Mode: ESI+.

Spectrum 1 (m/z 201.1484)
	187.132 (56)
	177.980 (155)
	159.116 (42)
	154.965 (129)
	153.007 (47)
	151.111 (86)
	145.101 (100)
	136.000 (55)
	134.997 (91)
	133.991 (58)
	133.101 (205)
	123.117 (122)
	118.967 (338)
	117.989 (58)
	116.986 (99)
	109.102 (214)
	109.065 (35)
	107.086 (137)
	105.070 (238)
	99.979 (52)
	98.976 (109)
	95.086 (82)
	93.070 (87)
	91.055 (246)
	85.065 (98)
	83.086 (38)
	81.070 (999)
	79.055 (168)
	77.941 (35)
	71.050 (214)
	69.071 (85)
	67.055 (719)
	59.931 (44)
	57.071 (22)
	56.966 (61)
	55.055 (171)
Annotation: Likely formula C11H20O3 ([M+H]+, ion C11H21O3+). Confidence 0.94. CE 27.5.
Peak formulas, by exact mass: 55.055: C4H7+ | 67.055: C5H7+ | 69.071: C5H9+ | 71.050: C4H7O+ | 79.055: C6H7+ | 81.070: C6H9+ | 85.065: C5H9O+ | 91.055: C7H7+ | 93.070: C7H9+ | 95.086: C7H11+ | 105.070: C8H9+ (C3H12O3 lost) | 107.086: C8H11+ (C3H10O3 lost) | 109.102: C8H13+ (C3H8O3 lost) | 123.117: C9H15+ (C2H6O3 lost) | 133.101: C10H13+ (CH8O3 lost) | 151.111: C10H15O+ (CH6O2 lost) | 187.132: C10H19O3+ (CH2 lost)

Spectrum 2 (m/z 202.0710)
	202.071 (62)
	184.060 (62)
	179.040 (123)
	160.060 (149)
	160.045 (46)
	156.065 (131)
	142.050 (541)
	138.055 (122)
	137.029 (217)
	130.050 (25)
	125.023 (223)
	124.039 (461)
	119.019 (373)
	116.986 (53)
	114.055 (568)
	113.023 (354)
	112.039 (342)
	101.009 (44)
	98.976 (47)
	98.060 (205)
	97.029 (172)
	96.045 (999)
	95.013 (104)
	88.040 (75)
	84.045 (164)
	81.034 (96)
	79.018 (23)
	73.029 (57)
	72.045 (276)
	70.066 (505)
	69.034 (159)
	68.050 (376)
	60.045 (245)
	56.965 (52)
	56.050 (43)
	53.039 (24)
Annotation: Ion formula C8H12NO5+; adduct and structure open. Confidence 1.00. CE 27.5.
Chance of each structure: CC(=O)NC1C(=O)OC(CO)C(O)C1O as [M+H-H2O]+: 0.29 | CC(=O)NC1=CC(O)C(CO)OC1=O as [M+H]+: 0.12 | CC(=O)NC1C2OCC(O2)C2OC12O as [M+H]+: 0.05 | other: 0.54
Peak formulas, by exact mass: 56.050: C3H6N+ | 60.045: C2H6NO+ | 68.050: C4H6N+ | 69.034: C4H5O+ | 70.066: C4H8N+ | 72.045: C3H6NO+ | 73.029: C3H5O2+ | 81.034: C5H5O+ | 84.045: C4H6NO+ | 88.040: C3H6NO2+ | 95.013: C5H3O2+ | 96.045: C5H6NO+ | 97.029: C5H5O2+ | 98.060: C5H8NO+ | 112.039: C5H6NO2+ (C3H6O3 lost) | 113.023: C5H5O3+ (C3H7NO2 lost) | 114.055: C5H8NO2+ (C3H4O3 lost) | 124.039: C6H6NO2+ (C2H6O3 lost) | 125.023: C6H5O3+ (C2H7NO2 lost) | 138.055: C7H8NO2+ (CH2O2 + H2O lost) | 142.050: C6H8NO3+ (C2H4O2 lost) | 156.065: C7H10NO3+ (CH2O2 lost) | 160.060: C6H10NO4+ (C2H2O lost) | 184.060: C8H10NO4+ (H2O lost) | 202.071: C8H12NO5+ precursor

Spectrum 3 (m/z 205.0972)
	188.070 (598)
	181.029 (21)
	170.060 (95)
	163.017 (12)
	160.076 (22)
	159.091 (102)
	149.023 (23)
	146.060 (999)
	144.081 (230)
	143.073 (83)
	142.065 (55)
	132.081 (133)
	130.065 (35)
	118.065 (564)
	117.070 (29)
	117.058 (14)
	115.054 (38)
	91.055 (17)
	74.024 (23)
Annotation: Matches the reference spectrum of Tryptophan. Formula C11H12N2O2, ion [M+H]+, structure NC(Cc1c[nH]c2ccccc12)C(=O)O. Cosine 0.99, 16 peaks. CE 27.5.
Peak formulas, by exact mass: 74.024: C2H4NO2+ | 91.055: C7H7+ | 115.054: C9H7+ (C2H6N2O2 lost) | 117.070: C9H9+ (C2H4N2O2 lost) | 118.065: C8H8N+ (C3H5NO2 lost) | 130.065: C9H8N+ indolylmethyl (quinolinium) | 132.081: C9H10N+ (C2H3NO2 lost) | 142.065: C10H8N+ (CH5NO2 lost) | 144.081: C10H10N+ (CH3NO2 lost) | 146.060: C9H8NO+ (C2H5NO lost) | 159.091: C10H11N2+ tryptophan immonium | 160.076: C10H10NO+ (CH3NO lost) | 170.060: C11H8NO+ (H2O + NH3 lost) | 188.070: C11H10NO2+ (NH3 lost)

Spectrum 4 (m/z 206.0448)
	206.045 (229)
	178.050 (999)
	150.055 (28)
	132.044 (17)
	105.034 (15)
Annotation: Likely formula C10H7NO4 ([M+H]+, ion C10H8NO4+). Confidence 0.99. CE 27.5.
Chance of each structure for C10H7NO4 [M+H]+: xanthurenic acid, O=C(O)c1cc(O)c2cccc(O)c2n1: 0.36 | 6-hydroxykynurenic acid, O=C(O)c1cc(=O)c2cc(O)ccc2[nH]1: 0.04 | other: 0.60
Peak formulas, by exact mass: 178.050: C9H8NO3+ (CO lost) | 206.045: C10H8NO4+ precursor

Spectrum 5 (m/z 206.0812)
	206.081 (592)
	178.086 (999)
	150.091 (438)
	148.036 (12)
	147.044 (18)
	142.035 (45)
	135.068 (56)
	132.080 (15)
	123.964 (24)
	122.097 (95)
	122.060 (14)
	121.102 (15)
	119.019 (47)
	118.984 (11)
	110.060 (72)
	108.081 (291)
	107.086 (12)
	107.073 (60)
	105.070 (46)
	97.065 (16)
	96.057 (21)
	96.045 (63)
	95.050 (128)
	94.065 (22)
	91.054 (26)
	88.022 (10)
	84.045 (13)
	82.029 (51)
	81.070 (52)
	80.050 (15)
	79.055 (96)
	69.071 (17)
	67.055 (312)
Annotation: Ion formula C11H12NO3+; adduct and structure open. Confidence 1.00. CE 27.5.
Peak formulas, by exact mass: 67.055: C5H7+ | 79.055: C6H7+ | 81.070: C6H9+ | 82.029: C4H4NO+ | 95.050: C6H7O+ | 96.045: C5H6NO+ | 105.070: C8H9+ | 108.081: C7H10N+ (C4H2O3 lost) | 110.060: C6H8NO+ (C5H4O2 lost) | 122.097: C8H12N+ (C3O3 lost) | 150.091: C9H12NO+ (C2O2 lost) | 178.086: C10H12NO2+ (CO lost) | 206.081: C11H12NO3+ precursor

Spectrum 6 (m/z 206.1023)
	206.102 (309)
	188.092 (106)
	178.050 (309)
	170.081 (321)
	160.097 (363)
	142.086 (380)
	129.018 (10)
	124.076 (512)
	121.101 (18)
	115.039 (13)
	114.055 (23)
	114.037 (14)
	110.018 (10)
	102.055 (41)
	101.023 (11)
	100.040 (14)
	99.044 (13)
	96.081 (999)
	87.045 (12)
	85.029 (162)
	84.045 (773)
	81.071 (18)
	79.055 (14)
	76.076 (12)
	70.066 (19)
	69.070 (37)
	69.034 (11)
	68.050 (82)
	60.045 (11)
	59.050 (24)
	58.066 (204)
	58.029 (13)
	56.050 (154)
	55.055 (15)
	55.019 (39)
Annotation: Likely formula C8H15NO5 ([M+H]+, ion C8H16NO5+). Confidence 0.98. CE 27.5.
Chance of each structure for C8H15NO5 [M+H]+: 2-(2-hydroxypropylamino)pentanedioic acid, CC(O)CNC(CCC(=O)O)C(=O)O: 0.18 | other: 0.82
Peak formulas, by exact mass: 56.050: C3H6N+ | 58.066: C3H8N+ | 68.050: C4H6N+ | 84.045: C4H6NO+ | 85.029: C4H5O2+ | 96.081: C6H10N+ | 102.055: C4H8NO2+ | 124.076: C7H10NO+ (CH6O4 lost) | 142.086: C7H12NO2+ (CH2O2 + H2O lost) | 160.097: C7H14NO3+ (CH2O2 lost) | 170.081: C8H12NO3+ (2 H2O lost) | 188.092: C8H14NO4+ (H2O lost) | 206.102: C8H16NO5+ precursor

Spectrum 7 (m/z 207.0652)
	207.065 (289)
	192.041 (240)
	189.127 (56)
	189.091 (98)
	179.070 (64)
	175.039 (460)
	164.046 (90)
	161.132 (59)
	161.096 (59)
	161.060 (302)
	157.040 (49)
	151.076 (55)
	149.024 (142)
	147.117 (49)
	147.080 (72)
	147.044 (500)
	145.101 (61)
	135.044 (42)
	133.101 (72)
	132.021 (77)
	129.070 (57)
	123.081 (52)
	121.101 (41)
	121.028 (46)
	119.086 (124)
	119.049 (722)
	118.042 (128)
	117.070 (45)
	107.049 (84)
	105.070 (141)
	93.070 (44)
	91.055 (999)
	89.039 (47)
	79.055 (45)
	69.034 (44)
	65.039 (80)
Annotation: Ion formula C11H11O4+; adduct and structure open. Likely class: Cinnamic acids and derivatives. Confidence 1.00. CE 27.5.
Peak formulas, by exact mass: 65.039: C5H5+ | 69.034: C4H5O+ | 79.055: C6H7+ | 89.039: C7H5+ | 91.055: C7H7+ | 93.070: C7H9+ | 105.070: C8H9+ | 107.049: C7H7O+ | 117.070: C9H9+ (C2H2O4 lost) | 118.042: C8H6O+• | 119.049: C8H7O+ (C3H4O3 lost) | 119.086: C9H11+ (C2O4 lost) | 121.028: C7H5O2+ (C4H6O2 lost) | 123.081: C8H11O+ (C3O3 lost) | 129.070: C10H9+ (CH2O4 lost) | 135.044: C8H7O2+ (C3H4O2 lost) | 147.044: C9H7O2+ (C2H4O2 lost) | 149.024: C8H5O3+ (C3H6O lost) | 151.076: C9H11O2+ (C2O2 lost) | 161.060: C10H9O2+ (CH2O2 lost) | 175.039: C10H7O3+ (CH4O lost) | 179.070: C10H11O3+ (CO lost) | 192.041: C10H8O4+• | 207.065: C11H11O4+ precursor

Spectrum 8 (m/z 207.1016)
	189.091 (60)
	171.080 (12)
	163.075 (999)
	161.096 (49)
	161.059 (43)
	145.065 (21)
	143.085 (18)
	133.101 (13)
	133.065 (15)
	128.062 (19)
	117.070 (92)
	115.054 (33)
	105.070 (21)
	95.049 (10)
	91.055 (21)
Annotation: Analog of 1-[4-hydroxy-3-(2-hydroxyethyl)phenyl]ethanone (CC(=O)c1ccc(O)c(CCO)c1); mass difference +26.0157, +C2H2. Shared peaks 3, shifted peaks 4. That gives C12H14O3 ([M+H]+). Suggests C2H2 more (two carbons and a double bond). The link is tentative. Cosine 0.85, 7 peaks. CE 27.5.
Peak formulas, by exact mass: 91.055: C7H7+ | 95.049: C6H7O+ | 105.070: C8H9+ | 115.054: C9H7+ (C3H8O3 lost) | 117.070: C9H9+ (C3H6O3 lost) | 143.085: C11H11+ (CH2O2 + H2O lost) | 145.065: C10H9O+ (C2H6O2 lost) | 161.096: C11H13O+ (CH2O2 lost) | 163.075: C10H11O2+ (C2H4O lost) | 171.080: C12H11O+ (2 H2O lost) | 189.091: C12H13O2+ (H2O lost)

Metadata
Study organism: Cycas revoluta
MS platform: Q Exactive
Dataset: Reference metabolome of Cycas revoluta, several tissues, redundant spectra removed
